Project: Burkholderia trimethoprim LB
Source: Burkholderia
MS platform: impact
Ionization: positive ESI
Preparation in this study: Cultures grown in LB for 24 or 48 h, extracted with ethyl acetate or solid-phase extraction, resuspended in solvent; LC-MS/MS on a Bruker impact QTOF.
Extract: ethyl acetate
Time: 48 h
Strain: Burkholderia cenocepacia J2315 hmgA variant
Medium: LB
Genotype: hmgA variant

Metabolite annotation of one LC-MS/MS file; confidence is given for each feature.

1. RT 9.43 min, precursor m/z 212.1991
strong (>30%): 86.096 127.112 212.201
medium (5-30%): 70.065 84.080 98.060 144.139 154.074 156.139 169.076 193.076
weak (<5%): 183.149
The ion is C13H26NO+. (p = 1.00).
Peak assignments: m/z 70.065 C4H8N+ (C9H18O lost) | m/z 84.080 C5H10N+ (C8H16O lost) | m/z 86.096 C5H12N+ (C8H14O lost) | m/z 98.060 C5H8NO+ (C8H18 lost) | m/z 127.112 C8H15O+ (C5H11N lost) | m/z 144.139 C8H18NO+ (C5H8 lost) | m/z 156.139 C9H18NO+ (C4H8 lost) | m/z 212.201 C13H26NO+ (precursor)

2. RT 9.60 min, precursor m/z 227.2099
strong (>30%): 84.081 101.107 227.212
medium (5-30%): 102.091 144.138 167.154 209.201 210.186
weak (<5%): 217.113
The ion is C13H27N2O+. (p = 1.00).
Peak assignments: m/z 84.081 C5H10N+ (C8H17NO lost) | m/z 101.107 C5H13N2+ (C8H14O lost) | m/z 102.091 C5H12NO+ (C8H15N lost) | m/z 144.138 C8H18NO+ (C5H9N lost) | m/z 167.154 C10H19N2+ (C3H8O lost) | m/z 209.201 C13H25N2+ (H2O lost) | m/z 210.186 C13H24NO+ (NH3 lost) | m/z 227.212 C13H27N2O+ (precursor)

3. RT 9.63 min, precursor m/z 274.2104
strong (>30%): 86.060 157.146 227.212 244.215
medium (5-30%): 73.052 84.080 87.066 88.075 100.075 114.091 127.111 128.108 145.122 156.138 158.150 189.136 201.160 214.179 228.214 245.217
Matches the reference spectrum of Fragin. Formula C13H27N3O3, ion [M+H]+, structure CCCCCCCC(=O)NCC(C(C)C)[N+]([O-])=NO.
Peak assignments: m/z 84.080 C5H10N+ (C8H18N2O3 lost) | m/z 86.060 C4H8NO+ (C9H20N2O2 lost) | m/z 88.075 C4H10NO+ (C9H18N2O2 lost) | m/z 100.075 C5H10NO+ (C8H18N2O2 lost) | m/z 114.091 C6H12NO+ (C7H16N2O2 lost) | m/z 127.111 C8H15O+ (C5H13N3O2 lost) | m/z 128.108 C7H14NO+ (C6H14N2O2 lost) | m/z 145.122 C8H17O2+ (C5H11N3O lost) | m/z 156.138 C9H18NO+ (C4H10N2O2 lost) | m/z 201.160 C10H21N2O2+ (C3H7NO lost) | m/z 214.179 C12H24NO2+ (CH4N2O lost)

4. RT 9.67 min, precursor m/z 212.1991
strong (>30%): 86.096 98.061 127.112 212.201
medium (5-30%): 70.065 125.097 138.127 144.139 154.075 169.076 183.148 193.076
The ion is C13H26NO+. (p = 1.00).
Peak assignments: m/z 70.065 C4H8N+ (C9H18O lost) | m/z 86.096 C5H12N+ (C8H14O lost) | m/z 98.061 C5H8NO+ (C8H18 lost) | m/z 125.097 C8H13O+ (C5H13N lost) | m/z 127.112 C8H15O+ (C5H11N lost) | m/z 138.127 C9H16N+ (C4H10O lost) | m/z 144.139 C8H18NO+ (C5H8 lost) | m/z 212.201 C13H26NO+ (precursor)

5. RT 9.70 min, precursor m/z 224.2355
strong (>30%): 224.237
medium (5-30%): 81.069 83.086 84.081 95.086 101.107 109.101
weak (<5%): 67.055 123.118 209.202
The ion is C15H30N+. (p = 1.00).
Peak assignments: m/z 67.055 C5H7+ (C10H23N lost) | m/z 81.069 C6H9+ (C9H21N lost) | m/z 83.086 C6H11+ (C9H19N lost) | m/z 84.081 C5H10N+ (C10H20 lost) | m/z 95.086 C7H11+ (C8H19N lost) | m/z 109.101 C8H13+ (C7H17N lost) | m/z 123.118 C9H15+ (C6H15N lost) | m/z 224.237 C15H30N+ (precursor)

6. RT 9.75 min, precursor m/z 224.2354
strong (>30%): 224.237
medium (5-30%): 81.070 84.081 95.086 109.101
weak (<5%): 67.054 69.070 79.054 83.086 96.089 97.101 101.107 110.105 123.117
The ion is C15H30N+. (p = 1.00).
Peak assignments: m/z 67.054 C5H7+ (C10H23N lost) | m/z 69.070 C5H9+ (C10H21N lost) | m/z 79.054 C6H7+ (C9H23N lost) | m/z 81.070 C6H9+ (C9H21N lost) | m/z 83.086 C6H11+ (C9H19N lost) | m/z 84.081 C5H10N+ (C10H20 lost) | m/z 95.086 C7H11+ (C8H19N lost) | m/z 97.101 C7H13+ (C8H17N lost) | m/z 109.101 C8H13+ (C7H17N lost) | m/z 123.117 C9H15+ (C6H15N lost) | m/z 224.237 C15H30N+ (precursor)

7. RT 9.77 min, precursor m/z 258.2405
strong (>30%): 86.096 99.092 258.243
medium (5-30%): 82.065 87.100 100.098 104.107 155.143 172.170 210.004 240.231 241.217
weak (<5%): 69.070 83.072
Ion C15H32NO2+, likely [M+H]+ of C15H31NO2; structure open. Class: Fatty Acyls. (p = 0.99).
Ranked candidates for C15H31NO2 [M+H]+: N-(4-hydroxypentyl)decanamide, CCCCCCCCCC(=O)NCCCC(C)O, p=0.08 | N-(2-hydroxypentyl)decanamide, CCCCCCCCCC(=O)NCC(O)CCC, p=0.03 | N-(5-hydroxypentyl)decanamide, CCCCCCCCCC(=O)NCCCCCO, p=0.03 | other, p=0.86
Peak assignments: m/z 69.070 C5H9+ (C10H23NO2 lost) | m/z 82.065 C5H8N+ (C10H24O2 lost) | m/z 86.096 C5H12N+ (C10H20O2 lost) | m/z 104.107 C5H14NO+ (C10H18O lost) | m/z 155.143 C10H19O+ (C5H13NO lost) | m/z 172.170 C10H22NO+ (C5H10O lost) | m/z 240.231 C15H30NO+ (H2O lost) | m/z 241.217 C15H29O2+ (NH3 lost) | m/z 258.243 C15H32NO2+ (precursor)

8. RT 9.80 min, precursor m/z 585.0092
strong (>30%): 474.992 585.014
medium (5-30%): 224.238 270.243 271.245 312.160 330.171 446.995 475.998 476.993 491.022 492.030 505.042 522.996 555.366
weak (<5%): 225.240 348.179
Unassigned.
